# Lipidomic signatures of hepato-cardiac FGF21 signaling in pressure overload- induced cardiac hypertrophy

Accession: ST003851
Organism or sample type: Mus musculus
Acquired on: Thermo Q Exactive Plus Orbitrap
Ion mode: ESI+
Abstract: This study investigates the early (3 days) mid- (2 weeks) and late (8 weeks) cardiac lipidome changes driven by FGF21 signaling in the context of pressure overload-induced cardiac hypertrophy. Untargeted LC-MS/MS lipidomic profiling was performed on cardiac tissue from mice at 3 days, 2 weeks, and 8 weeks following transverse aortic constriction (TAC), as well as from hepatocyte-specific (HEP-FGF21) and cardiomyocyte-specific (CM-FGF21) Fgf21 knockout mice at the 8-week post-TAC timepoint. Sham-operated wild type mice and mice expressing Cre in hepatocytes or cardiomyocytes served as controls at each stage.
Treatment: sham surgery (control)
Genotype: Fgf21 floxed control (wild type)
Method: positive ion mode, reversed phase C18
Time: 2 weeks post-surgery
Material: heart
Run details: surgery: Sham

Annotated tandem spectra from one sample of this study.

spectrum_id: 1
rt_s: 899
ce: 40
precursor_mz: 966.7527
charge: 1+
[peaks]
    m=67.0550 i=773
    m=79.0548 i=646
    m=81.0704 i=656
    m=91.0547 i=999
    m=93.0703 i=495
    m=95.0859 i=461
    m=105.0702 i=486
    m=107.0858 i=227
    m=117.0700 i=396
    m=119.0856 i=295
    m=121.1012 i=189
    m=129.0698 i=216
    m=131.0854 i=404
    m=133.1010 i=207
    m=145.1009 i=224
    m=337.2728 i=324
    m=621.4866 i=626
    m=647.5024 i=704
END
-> Level 3: TG 60:13 | C63H96O6 | [M+NH4]+.
Annotated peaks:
  m/z 647.5024 C43H67O4+
  m/z 621.4866 C41H65O4+
  m/z 337.2728 C21H37O3+
  m/z 145.1009 C11H13+
  m/z 133.1010 C10H13+
  m/z 131.0854 C10H11+
  m/z 129.0698 C10H9+
  m/z 121.1012 C9H13+
  m/z 119.0856 C9H11+
  m/z 117.0700 C9H9+
  m/z 107.0858 C8H11+
  m/z 105.0702 C8H9+
  m/z 95.0859 C7H11+
  m/z 93.0703 C7H9+
  m/z 91.0547 C7H7+
  m/z 81.0704 C6H9+
  m/z 79.0548 C6H7+
  m/z 67.0550 C5H7+

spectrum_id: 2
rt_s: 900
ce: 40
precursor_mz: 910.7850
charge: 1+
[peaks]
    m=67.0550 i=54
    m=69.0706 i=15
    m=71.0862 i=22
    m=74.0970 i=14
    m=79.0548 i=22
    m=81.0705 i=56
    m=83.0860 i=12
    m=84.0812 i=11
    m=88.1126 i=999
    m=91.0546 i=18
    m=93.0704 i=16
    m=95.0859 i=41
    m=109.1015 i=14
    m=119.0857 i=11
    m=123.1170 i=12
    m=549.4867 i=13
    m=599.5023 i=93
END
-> Ion formula C58H104NO6+; adduct and structure open. Likely class: Glycerolipids.
Annotated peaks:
  m/z 599.5023 C39H67O4+
  m/z 95.0859 C7H11+
  m/z 81.0705 C6H9+
  m/z 67.0550 C5H7+

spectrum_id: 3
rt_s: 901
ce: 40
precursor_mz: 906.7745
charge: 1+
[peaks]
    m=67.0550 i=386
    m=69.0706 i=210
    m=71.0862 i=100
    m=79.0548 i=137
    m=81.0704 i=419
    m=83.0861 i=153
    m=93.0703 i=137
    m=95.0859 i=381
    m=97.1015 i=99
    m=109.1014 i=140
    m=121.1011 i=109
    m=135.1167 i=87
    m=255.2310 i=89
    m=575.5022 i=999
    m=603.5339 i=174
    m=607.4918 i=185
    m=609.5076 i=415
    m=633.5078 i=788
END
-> Best ion formula, uncertain: C55H104NO8+. This ion alone may not settle the call.
Annotated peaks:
  m/z 633.5078 C39H69O6+
  m/z 609.5076 C37H69O6+
  m/z 607.4918 C37H67O6+
  m/z 603.5339 C39H71O4+
  m/z 575.5022 C37H67O4+
  m/z 135.1167 C10H15+
  m/z 121.1011 C9H13+
  m/z 109.1014 C8H13+
  m/z 97.1015 C7H13+
  m/z 95.0859 C7H11+
  m/z 93.0703 C7H9+
  m/z 83.0861 C6H11+
  m/z 81.0704 C6H9+
  m/z 79.0548 C6H7+
  m/z 71.0862 C5H11+
  m/z 69.0706 C5H9+
  m/z 67.0550 C5H7+

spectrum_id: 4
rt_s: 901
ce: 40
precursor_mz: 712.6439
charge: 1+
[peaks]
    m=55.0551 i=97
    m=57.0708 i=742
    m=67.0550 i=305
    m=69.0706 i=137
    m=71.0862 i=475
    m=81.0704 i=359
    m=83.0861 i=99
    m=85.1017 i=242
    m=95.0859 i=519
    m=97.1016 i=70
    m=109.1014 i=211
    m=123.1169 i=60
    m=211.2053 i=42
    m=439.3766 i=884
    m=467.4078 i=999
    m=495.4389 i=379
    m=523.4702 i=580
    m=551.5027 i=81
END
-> Level 3: TG 40:0 | C43H82O6 | [M+NH4]+. Sum composition; the individual chains are not resolved.
Annotated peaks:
  m/z 551.5027 C35H67O4+
  m/z 211.2053 C14H27O+
  m/z 123.1169 C9H15+
  m/z 109.1014 C8H13+
  m/z 97.1016 C7H13+
  m/z 95.0859 C7H11+
  m/z 85.1017 C6H13+
  m/z 83.0861 C6H11+
  m/z 81.0704 C6H9+
  m/z 71.0862 C5H11+
  m/z 69.0706 C5H9+
  m/z 67.0550 C5H7+
  m/z 57.0708 C4H9+
  m/z 55.0551 C4H7+

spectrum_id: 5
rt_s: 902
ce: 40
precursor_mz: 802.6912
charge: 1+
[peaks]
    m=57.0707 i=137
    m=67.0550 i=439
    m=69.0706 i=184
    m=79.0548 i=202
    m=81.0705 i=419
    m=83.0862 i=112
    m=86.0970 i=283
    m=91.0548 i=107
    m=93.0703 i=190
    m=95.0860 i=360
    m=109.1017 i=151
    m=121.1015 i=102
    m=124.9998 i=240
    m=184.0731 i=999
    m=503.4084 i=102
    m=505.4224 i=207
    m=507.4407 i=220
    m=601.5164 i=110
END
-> Level 4: C50H92NO6+.
Annotated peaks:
  m/z 507.4407 C32H59O4+
  m/z 503.4084 C32H55O4+
  m/z 184.0731 C9H12O4+•
  m/z 121.1015 C9H13+
  m/z 109.1017 C8H13+
  m/z 95.0860 C7H11+
  m/z 93.0703 C7H9+
  m/z 91.0548 C7H7+
  m/z 86.0970 C5H12N+
  m/z 83.0862 C6H11+
  m/z 81.0705 C6H9+
  m/z 79.0548 C6H7+
  m/z 69.0706 C5H9+
  m/z 67.0550 C5H7+
  m/z 57.0707 C4H9+

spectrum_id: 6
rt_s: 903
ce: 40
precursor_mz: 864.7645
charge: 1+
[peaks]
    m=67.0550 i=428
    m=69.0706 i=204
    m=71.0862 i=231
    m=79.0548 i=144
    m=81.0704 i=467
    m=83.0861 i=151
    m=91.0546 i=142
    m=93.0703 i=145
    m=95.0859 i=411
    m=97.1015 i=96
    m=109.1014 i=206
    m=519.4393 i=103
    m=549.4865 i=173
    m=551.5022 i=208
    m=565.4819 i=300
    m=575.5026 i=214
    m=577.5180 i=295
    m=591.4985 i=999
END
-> Best ion formula, uncertain: C53H102NO7+.
Annotated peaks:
  m/z 591.4985 C37H67O5+
  m/z 577.5180 C37H69O4+
  m/z 575.5026 C37H67O4+
  m/z 565.4819 C35H65O5+
  m/z 551.5022 C35H67O4+
  m/z 549.4865 C35H65O4+
  m/z 519.4393 C33H59O4+
  m/z 109.1014 C8H13+
  m/z 97.1015 C7H13+
  m/z 95.0859 C7H11+
  m/z 93.0703 C7H9+
  m/z 91.0546 C7H7+
  m/z 83.0861 C6H11+
  m/z 81.0704 C6H9+
  m/z 79.0548 C6H7+
  m/z 71.0862 C5H11+
  m/z 69.0706 C5H9+
  m/z 67.0550 C5H7+

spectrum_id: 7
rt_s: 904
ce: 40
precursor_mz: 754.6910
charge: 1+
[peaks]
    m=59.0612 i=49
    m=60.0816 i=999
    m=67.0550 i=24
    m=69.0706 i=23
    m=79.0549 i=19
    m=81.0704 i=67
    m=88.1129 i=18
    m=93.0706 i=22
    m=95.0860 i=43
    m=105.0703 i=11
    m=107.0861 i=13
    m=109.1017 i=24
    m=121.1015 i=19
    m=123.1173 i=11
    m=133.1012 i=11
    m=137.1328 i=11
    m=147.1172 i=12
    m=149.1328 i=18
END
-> Best ion formula, uncertain: C46H92NO6+.
Annotated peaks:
  m/z 95.0860 C7H11+
  m/z 81.0704 C6H9+

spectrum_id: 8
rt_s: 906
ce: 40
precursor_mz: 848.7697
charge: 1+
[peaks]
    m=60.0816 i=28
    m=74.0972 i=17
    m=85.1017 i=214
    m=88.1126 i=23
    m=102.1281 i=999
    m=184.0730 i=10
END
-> Ion formula C53H102NO6+; adduct and structure open.
Annotated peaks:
  m/z 85.1017 C6H13+

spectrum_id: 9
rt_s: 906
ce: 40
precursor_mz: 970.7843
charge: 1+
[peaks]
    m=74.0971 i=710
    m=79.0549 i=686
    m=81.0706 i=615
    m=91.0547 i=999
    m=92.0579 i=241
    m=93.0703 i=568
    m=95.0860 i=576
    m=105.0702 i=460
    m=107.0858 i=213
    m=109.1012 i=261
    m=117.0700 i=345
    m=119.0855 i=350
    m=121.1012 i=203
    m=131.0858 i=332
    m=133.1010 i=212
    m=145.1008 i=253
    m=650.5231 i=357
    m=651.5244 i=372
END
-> Ion formula C63H104NO6+; adduct and structure open. Likely class: Glycerolipids.
Annotated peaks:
  m/z 651.5244 C42H69NO4+•
  m/z 145.1008 C11H13+
  m/z 133.1010 C10H13+
  m/z 131.0858 C10H11+
  m/z 121.1012 C9H13+
  m/z 119.0855 C9H11+
  m/z 117.0700 C9H9+
  m/z 109.1012 C8H13+
  m/z 107.0858 C8H11+
  m/z 105.0702 C8H9+
  m/z 95.0860 C7H11+
  m/z 93.0703 C7H9+
  m/z 91.0547 C7H7+
  m/z 81.0706 C6H9+
  m/z 79.0549 C6H7+

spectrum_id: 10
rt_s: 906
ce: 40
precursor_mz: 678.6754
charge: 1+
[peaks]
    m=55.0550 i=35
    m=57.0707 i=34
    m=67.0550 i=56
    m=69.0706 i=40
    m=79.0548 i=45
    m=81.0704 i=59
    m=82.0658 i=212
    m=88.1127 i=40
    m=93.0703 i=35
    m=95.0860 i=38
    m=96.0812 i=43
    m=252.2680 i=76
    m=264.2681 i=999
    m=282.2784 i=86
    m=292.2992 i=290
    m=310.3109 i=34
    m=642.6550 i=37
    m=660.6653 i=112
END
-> Head-group and chain ions give ceramide: Cer 18:1;O2/26:0, C44H87NO3, [M+H]+.
Annotated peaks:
  m/z 660.6653 C44H86NO2+ loss of H2O
  m/z 292.2992 C20H38N+
  m/z 282.2784 C18H36NO+
  m/z 264.2681 C18H34N+
  m/z 252.2680 C17H34N+
  m/z 96.0812 C6H10N+
  m/z 82.0658 C5H8N+
  m/z 81.0704 C6H9+
  m/z 79.0548 C6H7+
  m/z 69.0706 C5H9+
  m/z 67.0550 C5H7+

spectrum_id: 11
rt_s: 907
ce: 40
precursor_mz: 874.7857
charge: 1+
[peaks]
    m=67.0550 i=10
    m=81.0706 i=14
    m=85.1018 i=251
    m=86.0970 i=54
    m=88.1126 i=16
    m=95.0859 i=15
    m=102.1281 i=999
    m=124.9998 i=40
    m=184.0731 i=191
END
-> Ion formula C55H104NO6+; adduct and structure open.
Annotated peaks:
  m/z 184.0731 C9H12O4+•
  m/z 85.1018 C6H13+

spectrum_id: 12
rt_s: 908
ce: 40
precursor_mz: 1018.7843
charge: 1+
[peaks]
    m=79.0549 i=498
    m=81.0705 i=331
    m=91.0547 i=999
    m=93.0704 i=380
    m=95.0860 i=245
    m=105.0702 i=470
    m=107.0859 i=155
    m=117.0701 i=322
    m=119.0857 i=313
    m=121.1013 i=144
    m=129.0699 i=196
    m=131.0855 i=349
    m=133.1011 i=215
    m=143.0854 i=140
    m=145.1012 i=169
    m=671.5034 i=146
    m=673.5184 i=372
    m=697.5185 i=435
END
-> Ion C67H104NO6+, likely [M+NH4]+ of C67H100O6; structure open. Likely class: Glycerolipids.
Annotated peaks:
  m/z 697.5185 C47H69O4+
  m/z 673.5184 C45H69O4+
  m/z 671.5034 C45H67O4+
  m/z 145.1012 C11H13+
  m/z 143.0854 C11H11+
  m/z 133.1011 C10H13+
  m/z 131.0855 C10H11+
  m/z 129.0699 C10H9+
  m/z 121.1013 C9H13+
  m/z 119.0857 C9H11+
  m/z 117.0701 C9H9+
  m/z 107.0859 C8H11+
  m/z 105.0702 C8H9+
  m/z 95.0860 C7H11+
  m/z 93.0704 C7H9+
  m/z 91.0547 C7H7+
  m/z 81.0705 C6H9+
  m/z 79.0549 C6H7+

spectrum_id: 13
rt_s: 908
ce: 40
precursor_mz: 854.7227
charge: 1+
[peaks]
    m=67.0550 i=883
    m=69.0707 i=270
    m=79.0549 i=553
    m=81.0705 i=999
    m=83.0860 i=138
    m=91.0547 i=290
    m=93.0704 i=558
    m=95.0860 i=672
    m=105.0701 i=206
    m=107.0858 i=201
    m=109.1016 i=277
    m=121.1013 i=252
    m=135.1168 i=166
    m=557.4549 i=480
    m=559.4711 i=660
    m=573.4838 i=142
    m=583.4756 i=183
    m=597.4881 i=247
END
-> Ion C54H96NO6+, likely [M+NH4]+ of C54H92O6; structure open.
Annotated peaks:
  m/z 597.4881 C39H65O4+
  m/z 583.4756 C38H63O4+
  m/z 559.4711 C36H63O4+
  m/z 557.4549 C36H61O4+
  m/z 135.1168 C10H15+
  m/z 121.1013 C9H13+
  m/z 109.1016 C8H13+
  m/z 107.0858 C8H11+
  m/z 105.0701 C8H9+
  m/z 95.0860 C7H11+
  m/z 93.0704 C7H9+
  m/z 91.0547 C7H7+
  m/z 83.0860 C6H11+
  m/z 81.0705 C6H9+
  m/z 79.0549 C6H7+
  m/z 69.0707 C5H9+
  m/z 67.0550 C5H7+

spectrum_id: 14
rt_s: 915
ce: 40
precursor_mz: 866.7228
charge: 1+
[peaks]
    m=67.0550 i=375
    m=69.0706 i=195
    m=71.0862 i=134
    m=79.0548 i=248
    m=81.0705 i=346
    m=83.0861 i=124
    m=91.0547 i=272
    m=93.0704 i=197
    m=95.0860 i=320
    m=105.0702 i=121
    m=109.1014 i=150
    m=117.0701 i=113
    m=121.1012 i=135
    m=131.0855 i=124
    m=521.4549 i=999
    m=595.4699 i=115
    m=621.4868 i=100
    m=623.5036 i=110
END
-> Lipid: TG 52:7 (C55H92O6, [M+NH4]+).
Annotated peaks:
  m/z 623.5036 C41H67O4+
  m/z 621.4868 C41H65O4+
  m/z 521.4549 C33H61O4+
  m/z 131.0855 C10H11+
  m/z 121.1012 C9H13+
  m/z 117.0701 C9H9+
  m/z 109.1014 C8H13+
  m/z 105.0702 C8H9+
  m/z 95.0860 C7H11+
  m/z 93.0704 C7H9+
  m/z 91.0547 C7H7+
  m/z 83.0861 C6H11+
  m/z 81.0705 C6H9+
  m/z 79.0548 C6H7+
  m/z 71.0862 C5H11+
  m/z 69.0706 C5H9+
  m/z 67.0550 C5H7+

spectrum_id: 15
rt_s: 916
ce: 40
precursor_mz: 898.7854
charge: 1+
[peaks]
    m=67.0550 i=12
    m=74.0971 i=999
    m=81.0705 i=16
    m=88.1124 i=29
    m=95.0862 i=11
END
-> Ion formula C57H104NO6+; adduct and structure open.

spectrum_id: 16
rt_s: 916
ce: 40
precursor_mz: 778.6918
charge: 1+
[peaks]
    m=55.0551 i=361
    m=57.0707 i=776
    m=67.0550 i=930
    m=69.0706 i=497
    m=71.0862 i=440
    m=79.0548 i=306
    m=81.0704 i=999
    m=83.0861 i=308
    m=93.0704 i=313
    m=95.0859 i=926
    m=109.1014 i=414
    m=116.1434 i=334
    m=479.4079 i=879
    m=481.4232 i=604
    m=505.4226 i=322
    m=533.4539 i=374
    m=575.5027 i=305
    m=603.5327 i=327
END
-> Ion formula C48H92NO6+; adduct and structure open.
Annotated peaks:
  m/z 575.5027 C37H67O4+
  m/z 109.1014 C8H13+
  m/z 95.0859 C7H11+
  m/z 93.0704 C7H9+
  m/z 83.0861 C6H11+
  m/z 81.0704 C6H9+
  m/z 79.0548 C6H7+
  m/z 71.0862 C5H11+
  m/z 69.0706 C5H9+
  m/z 67.0550 C5H7+
  m/z 57.0707 C4H9+
  m/z 55.0551 C4H7+

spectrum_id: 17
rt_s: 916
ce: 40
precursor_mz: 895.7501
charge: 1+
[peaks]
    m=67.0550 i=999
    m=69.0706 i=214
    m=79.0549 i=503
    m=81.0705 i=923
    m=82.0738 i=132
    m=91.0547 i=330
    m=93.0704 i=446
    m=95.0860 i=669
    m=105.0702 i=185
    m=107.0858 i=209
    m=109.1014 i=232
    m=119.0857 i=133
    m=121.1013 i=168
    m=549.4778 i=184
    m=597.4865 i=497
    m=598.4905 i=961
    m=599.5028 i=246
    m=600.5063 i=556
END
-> Ion formula C56H99N2O6+; adduct and structure open. This ion alone may not settle the call.
Annotated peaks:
  m/z 549.4778 C37H61N2O+
  m/z 121.1013 C9H13+
  m/z 119.0857 C9H11+
  m/z 109.1014 C8H13+
  m/z 107.0858 C8H11+
  m/z 105.0702 C8H9+
  m/z 95.0860 C7H11+
  m/z 93.0704 C7H9+
  m/z 91.0547 C7H7+
  m/z 81.0705 C6H9+
  m/z 79.0549 C6H7+
  m/z 69.0706 C5H9+
  m/z 67.0550 C5H7+

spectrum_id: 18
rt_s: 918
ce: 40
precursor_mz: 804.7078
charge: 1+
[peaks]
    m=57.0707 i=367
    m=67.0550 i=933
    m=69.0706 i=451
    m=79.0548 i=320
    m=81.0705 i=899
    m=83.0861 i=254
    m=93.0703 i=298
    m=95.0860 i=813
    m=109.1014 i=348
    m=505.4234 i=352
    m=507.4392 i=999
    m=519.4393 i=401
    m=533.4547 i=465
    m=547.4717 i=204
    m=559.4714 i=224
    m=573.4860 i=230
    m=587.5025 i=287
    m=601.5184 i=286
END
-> triacylglycerol; TG 47:3; C50H90O6; [M+NH4]+. Sum composition; the individual chains are not resolved.
Annotated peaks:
  m/z 601.5184 C39H69O4+
  m/z 587.5025 C38H67O4+
  m/z 573.4860 C37H65O4+
  m/z 559.4714 C36H63O4+
  m/z 547.4717 C35H63O4+
  m/z 519.4393 C33H59O4+
  m/z 109.1014 C8H13+
  m/z 95.0860 C7H11+
  m/z 93.0703 C7H9+
  m/z 83.0861 C6H11+
  m/z 81.0705 C6H9+
  m/z 79.0548 C6H7+
  m/z 69.0706 C5H9+
  m/z 67.0550 C5H7+
  m/z 57.0707 C4H9+

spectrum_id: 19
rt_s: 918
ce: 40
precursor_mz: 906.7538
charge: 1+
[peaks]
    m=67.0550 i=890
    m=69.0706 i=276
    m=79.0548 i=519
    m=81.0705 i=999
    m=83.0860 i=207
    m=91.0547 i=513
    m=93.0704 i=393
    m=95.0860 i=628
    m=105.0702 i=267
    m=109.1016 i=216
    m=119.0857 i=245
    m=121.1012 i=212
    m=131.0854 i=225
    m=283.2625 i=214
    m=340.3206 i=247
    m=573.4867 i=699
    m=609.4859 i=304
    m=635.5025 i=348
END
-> Ion formula C58H100NO6+; adduct and structure open.
Annotated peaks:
  m/z 635.5025 C42H67O4+
  m/z 609.4859 C40H65O4+
  m/z 573.4867 C37H65O4+
  m/z 340.3206 C21H42NO2+
  m/z 283.2625 C18H35O2+
  m/z 131.0854 C10H11+
  m/z 121.1012 C9H13+
  m/z 119.0857 C9H11+
  m/z 109.1016 C8H13+
  m/z 105.0702 C8H9+
  m/z 95.0860 C7H11+
  m/z 93.0704 C7H9+
  m/z 91.0547 C7H7+
  m/z 83.0860 C6H11+
  m/z 81.0705 C6H9+
  m/z 79.0548 C6H7+
  m/z 69.0706 C5H9+
  m/z 67.0550 C5H7+

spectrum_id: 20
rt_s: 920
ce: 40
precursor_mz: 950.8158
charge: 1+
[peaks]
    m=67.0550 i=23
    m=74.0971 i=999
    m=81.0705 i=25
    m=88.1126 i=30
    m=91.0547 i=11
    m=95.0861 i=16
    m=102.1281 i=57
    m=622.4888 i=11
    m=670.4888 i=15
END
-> Ion formula C61H108NO6+; adduct and structure open.

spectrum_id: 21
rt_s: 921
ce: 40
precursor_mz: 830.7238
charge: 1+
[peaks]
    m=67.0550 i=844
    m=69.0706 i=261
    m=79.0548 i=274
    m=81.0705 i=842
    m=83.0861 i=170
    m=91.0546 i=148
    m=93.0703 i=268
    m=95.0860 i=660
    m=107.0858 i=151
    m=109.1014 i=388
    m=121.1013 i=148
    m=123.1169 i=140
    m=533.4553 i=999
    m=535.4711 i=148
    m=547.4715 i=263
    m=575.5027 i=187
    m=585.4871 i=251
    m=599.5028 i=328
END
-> triacylglycerol; TG 49:4; C52H92O6; [M+NH4]+. Only the total of carbons and double bonds is known.
Annotated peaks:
  m/z 599.5028 C39H67O4+
  m/z 585.4871 C38H65O4+
  m/z 575.5027 C37H67O4+
  m/z 547.4715 C35H63O4+
  m/z 535.4711 C34H63O4+
  m/z 533.4553 C34H61O4+
  m/z 123.1169 C9H15+
  m/z 121.1013 C9H13+
  m/z 109.1014 C8H13+
  m/z 107.0858 C8H11+
  m/z 95.0860 C7H11+
  m/z 93.0703 C7H9+
  m/z 91.0546 C7H7+
  m/z 83.0861 C6H11+
  m/z 81.0705 C6H9+
  m/z 79.0548 C6H7+
  m/z 69.0706 C5H9+
  m/z 67.0550 C5H7+

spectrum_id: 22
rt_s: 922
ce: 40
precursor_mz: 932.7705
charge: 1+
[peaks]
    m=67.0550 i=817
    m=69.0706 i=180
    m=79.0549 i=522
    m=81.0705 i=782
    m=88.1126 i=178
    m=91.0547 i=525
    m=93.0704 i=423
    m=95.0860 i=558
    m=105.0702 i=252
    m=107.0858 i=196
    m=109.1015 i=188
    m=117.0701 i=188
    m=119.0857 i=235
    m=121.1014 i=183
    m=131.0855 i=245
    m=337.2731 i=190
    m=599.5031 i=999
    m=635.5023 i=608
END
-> Ion C60H102NO6+, likely [M+NH4]+ of C60H98O6; structure open.
Annotated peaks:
  m/z 635.5023 C42H67O4+
  m/z 599.5031 C39H67O4+
  m/z 337.2731 C21H37O3+
  m/z 131.0855 C10H11+
  m/z 121.1014 C9H13+
  m/z 119.0857 C9H11+
  m/z 117.0701 C9H9+
  m/z 109.1015 C8H13+
  m/z 107.0858 C8H11+
  m/z 105.0702 C8H9+
  m/z 95.0860 C7H11+
  m/z 93.0704 C7H9+
  m/z 91.0547 C7H7+
  m/z 81.0705 C6H9+
  m/z 79.0549 C6H7+
  m/z 69.0706 C5H9+
  m/z 67.0550 C5H7+

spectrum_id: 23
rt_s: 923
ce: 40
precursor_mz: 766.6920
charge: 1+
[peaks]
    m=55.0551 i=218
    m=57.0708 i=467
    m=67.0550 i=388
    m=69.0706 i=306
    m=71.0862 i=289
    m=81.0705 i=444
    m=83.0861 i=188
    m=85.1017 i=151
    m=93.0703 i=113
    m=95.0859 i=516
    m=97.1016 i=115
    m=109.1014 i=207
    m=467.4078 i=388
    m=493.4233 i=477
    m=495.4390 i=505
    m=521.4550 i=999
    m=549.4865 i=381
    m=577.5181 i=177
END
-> triacylglycerol; TG 44:1; C47H88O6; [M+NH4]+. Only the total of carbons and double bonds is known.
Annotated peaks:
  m/z 577.5181 C37H69O4+
  m/z 549.4865 C35H65O4+
  m/z 521.4550 C33H61O4+
  m/z 109.1014 C8H13+
  m/z 97.1016 C7H13+
  m/z 95.0859 C7H11+
  m/z 93.0703 C7H9+
  m/z 85.1017 C6H13+
  m/z 83.0861 C6H11+
  m/z 81.0705 C6H9+
  m/z 71.0862 C5H11+
  m/z 69.0706 C5H9+
  m/z 67.0550 C5H7+
  m/z 57.0708 C4H9+
  m/z 55.0551 C4H7+

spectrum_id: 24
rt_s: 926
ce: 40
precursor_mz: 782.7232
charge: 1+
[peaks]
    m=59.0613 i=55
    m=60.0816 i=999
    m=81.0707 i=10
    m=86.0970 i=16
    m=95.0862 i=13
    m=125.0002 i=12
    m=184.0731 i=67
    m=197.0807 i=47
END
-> Ion formula C48H96NO6+; adduct and structure open.
Annotated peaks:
  m/z 197.0807 C10H13O4+

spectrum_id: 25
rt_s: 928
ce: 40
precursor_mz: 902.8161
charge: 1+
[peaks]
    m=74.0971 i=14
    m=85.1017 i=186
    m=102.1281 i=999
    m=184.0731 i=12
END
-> Ion formula C57H108NO6+; adduct and structure open.
Annotated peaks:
  m/z 85.1017 C6H13+

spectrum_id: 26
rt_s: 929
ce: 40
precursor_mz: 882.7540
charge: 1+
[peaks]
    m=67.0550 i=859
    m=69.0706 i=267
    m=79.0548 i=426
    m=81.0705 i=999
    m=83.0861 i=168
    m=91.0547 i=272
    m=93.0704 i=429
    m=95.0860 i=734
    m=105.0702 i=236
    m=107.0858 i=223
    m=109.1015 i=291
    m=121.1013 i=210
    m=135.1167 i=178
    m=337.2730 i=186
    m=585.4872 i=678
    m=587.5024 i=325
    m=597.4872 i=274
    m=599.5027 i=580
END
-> Best ion formula, uncertain: C56H100NO6+.
Annotated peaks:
  m/z 599.5027 C39H67O4+
  m/z 597.4872 C39H65O4+
  m/z 587.5024 C38H67O4+
  m/z 585.4872 C38H65O4+
  m/z 337.2730 C21H37O3+
  m/z 135.1167 C10H15+
  m/z 121.1013 C9H13+
  m/z 109.1015 C8H13+
  m/z 107.0858 C8H11+
  m/z 105.0702 C8H9+
  m/z 95.0860 C7H11+
  m/z 93.0704 C7H9+
  m/z 91.0547 C7H7+
  m/z 83.0861 C6H11+
  m/z 81.0705 C6H9+
  m/z 79.0548 C6H7+
  m/z 69.0706 C5H9+
  m/z 67.0550 C5H7+

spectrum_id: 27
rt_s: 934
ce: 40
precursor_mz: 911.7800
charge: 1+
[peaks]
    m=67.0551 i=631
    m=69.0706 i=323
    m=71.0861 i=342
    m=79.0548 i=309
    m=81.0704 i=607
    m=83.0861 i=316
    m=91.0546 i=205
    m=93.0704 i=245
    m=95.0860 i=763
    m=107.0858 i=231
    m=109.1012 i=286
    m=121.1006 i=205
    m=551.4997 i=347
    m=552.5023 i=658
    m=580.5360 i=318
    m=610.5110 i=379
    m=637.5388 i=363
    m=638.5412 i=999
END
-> Ion formula C57H103N2O6+; adduct and structure open. This ion alone may not settle the call.
Annotated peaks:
  m/z 637.5388 C39H73O6+
  m/z 610.5110 C39H66N2O3+•
  m/z 580.5360 C39H68N2O+•
  m/z 552.5023 C34H66NO4+
  m/z 121.1006 C9H13+
  m/z 109.1012 C8H13+
  m/z 107.0858 C8H11+
  m/z 95.0860 C7H11+
  m/z 93.0704 C7H9+
  m/z 91.0546 C7H7+
  m/z 83.0861 C6H11+
  m/z 81.0704 C6H9+
  m/z 79.0548 C6H7+
  m/z 71.0861 C5H11+
  m/z 69.0706 C5H9+
  m/z 67.0551 C5H7+

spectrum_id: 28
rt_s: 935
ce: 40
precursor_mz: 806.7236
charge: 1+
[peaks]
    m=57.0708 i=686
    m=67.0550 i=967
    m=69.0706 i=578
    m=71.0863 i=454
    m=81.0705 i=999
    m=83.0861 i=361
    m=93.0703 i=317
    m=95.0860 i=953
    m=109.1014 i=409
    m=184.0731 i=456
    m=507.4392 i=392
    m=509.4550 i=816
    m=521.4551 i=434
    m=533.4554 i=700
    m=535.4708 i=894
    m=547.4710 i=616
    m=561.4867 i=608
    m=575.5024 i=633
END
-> Level 4: C50H96NO6+.
Annotated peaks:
  m/z 575.5024 C37H67O4+
  m/z 561.4867 C36H65O4+
  m/z 547.4710 C35H63O4+
  m/z 535.4708 C34H63O4+
  m/z 533.4554 C34H61O4+
  m/z 521.4551 C33H61O4+
  m/z 509.4550 C32H61O4+
  m/z 507.4392 C32H59O4+
  m/z 184.0731 C9H12O4+•
  m/z 109.1014 C8H13+
  m/z 95.0860 C7H11+
  m/z 93.0703 C7H9+
  m/z 83.0861 C6H11+
  m/z 81.0705 C6H9+
  m/z 71.0863 C5H11+
  m/z 69.0706 C5H9+
  m/z 67.0550 C5H7+
  m/z 57.0708 C4H9+

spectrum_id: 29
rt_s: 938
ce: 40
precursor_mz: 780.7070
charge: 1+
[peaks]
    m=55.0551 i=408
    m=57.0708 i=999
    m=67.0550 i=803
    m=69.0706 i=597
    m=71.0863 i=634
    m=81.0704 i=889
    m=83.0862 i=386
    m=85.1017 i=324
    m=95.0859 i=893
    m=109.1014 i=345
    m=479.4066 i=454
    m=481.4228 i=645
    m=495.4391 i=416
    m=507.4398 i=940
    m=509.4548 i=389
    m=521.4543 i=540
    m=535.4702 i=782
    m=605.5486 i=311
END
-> triacylglycerol; TG 45:1; C48H90O6; [M+NH4]+. Sum composition; the individual chains are not resolved.
Annotated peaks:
  m/z 605.5486 C39H73O4+
  m/z 507.4398 C32H59O4+
  m/z 109.1014 C8H13+
  m/z 95.0859 C7H11+
  m/z 85.1017 C6H13+
  m/z 83.0862 C6H11+
  m/z 81.0704 C6H9+
  m/z 71.0863 C5H11+
  m/z 69.0706 C5H9+
  m/z 67.0550 C5H7+
  m/z 57.0708 C4H9+
  m/z 55.0551 C4H7+
